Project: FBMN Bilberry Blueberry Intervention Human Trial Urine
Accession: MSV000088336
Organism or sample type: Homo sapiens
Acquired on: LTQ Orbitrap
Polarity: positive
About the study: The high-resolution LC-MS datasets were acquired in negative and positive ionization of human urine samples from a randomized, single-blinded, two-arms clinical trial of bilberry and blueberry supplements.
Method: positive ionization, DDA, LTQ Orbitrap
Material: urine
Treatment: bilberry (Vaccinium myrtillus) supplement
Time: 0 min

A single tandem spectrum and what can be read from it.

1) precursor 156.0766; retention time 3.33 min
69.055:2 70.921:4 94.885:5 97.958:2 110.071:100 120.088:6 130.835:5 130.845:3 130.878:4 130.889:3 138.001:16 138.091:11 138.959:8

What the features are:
1 (156.0766): Ion C6H10N3O2+, likely [M+H]+ of C6H9N3O2; structure open.
Possible structures for C6H9N3O2 [M+H]+ (probability): histidine, NC(Cc1c[nH]cn1)C(=O)O, p=0.44 | Cc1ncc(N)n1CC(=O)O (in silico), p=0.06 | other, p=0.50
Peak assignments: 110.071 = C5H8N3+
